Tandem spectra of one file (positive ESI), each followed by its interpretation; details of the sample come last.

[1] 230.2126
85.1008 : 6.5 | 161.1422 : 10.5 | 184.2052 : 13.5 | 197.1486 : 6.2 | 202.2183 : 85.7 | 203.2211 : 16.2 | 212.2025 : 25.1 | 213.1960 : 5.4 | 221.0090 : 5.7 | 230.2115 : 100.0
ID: Likely formula C13H27NO2 ([M+H]+, ion C13H28NO2+). tR 5.2 min.
Assigned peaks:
- 85.1008 = C6H13+
- 184.2052 = C12H26N+
- 202.2183 = C12H28NO+
- 212.2025 = C13H26NO+
- 230.2115 = C13H28NO2+ (precursor)

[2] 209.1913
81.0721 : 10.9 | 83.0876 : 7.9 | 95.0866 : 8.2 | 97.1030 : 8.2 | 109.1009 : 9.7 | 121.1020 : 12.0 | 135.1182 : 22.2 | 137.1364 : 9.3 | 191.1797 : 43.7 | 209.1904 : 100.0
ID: The ion is C14H25O+. tR 5.3 min.
Assigned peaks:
- 83.0876 = C6H11+
- 95.0866 = C7H11+
- 97.1030 = C7H13+
- 109.1009 = C8H13+
- 121.1020 = C9H13+
- 135.1182 = C10H15+
- 191.1797 = C14H23+
- 209.1904 = C14H25O+ (precursor)

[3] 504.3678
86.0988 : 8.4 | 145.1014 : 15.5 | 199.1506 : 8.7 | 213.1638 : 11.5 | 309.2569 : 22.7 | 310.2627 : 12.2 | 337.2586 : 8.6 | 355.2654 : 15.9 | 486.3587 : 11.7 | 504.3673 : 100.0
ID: The ion is C30H50NO5+. tR 5.3 min.
Assigned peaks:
- 145.1014 = C11H13+
- 199.1506 = C15H19+
- 213.1638 = C16H21+
- 309.2569 = C23H33+
- 355.2654 = C24H35O2+
- 486.3587 = C30H48NO4+
- 504.3673 = C30H50NO5+ (precursor)

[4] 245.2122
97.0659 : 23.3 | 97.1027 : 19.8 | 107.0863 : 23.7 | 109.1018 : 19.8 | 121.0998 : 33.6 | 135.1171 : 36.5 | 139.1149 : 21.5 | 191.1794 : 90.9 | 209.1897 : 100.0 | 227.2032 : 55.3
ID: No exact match. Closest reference: 3-hydroxylauric acid, CCCCCCCCCC(O)CC(=O)O ([M+H]+ 217.1798), shifted by +28.0313 (+C2H4). So [M+H]+ of C14H28O3. Reads as C2H4 more (chain two carbons longer, or two methyls). The link is tentative. tR 5.4 min.
Assigned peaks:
- 97.0659 = C6H9O+
- 97.1027 = C7H13+
- 107.0863 = C8H11+
- 109.1018 = C8H13+
- 191.1794 = C14H23+
- 209.1897 = C14H25O+
- 227.2032 = C14H27O2+

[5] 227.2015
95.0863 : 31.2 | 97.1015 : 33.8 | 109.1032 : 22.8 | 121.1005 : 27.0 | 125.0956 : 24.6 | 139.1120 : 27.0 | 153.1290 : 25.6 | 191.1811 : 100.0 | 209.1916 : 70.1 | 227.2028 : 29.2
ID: The ion is C14H27O2+. Co-elutes with scan 4, which gives this ion as a fragment: possibly formed in the source. tR 5.3 min.
Assigned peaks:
- 95.0863 = C7H11+
- 97.1015 = C7H13+
- 109.1032 = C8H13+
- 121.1005 = C9H13+
- 125.0956 = C8H13O+
- 139.1120 = C9H15O+
- 153.1290 = C10H17O+
- 191.1811 = C14H23+
- 209.1916 = C14H25O+
- 227.2028 = C14H27O2+ (precursor)

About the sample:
Organism: Homo sapiens
Acquired on: maXis impact HD
Sample: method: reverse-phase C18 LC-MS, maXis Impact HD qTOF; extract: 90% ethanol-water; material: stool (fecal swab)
Dataset: American Gut Phase 1 - Metabolomics
Accession: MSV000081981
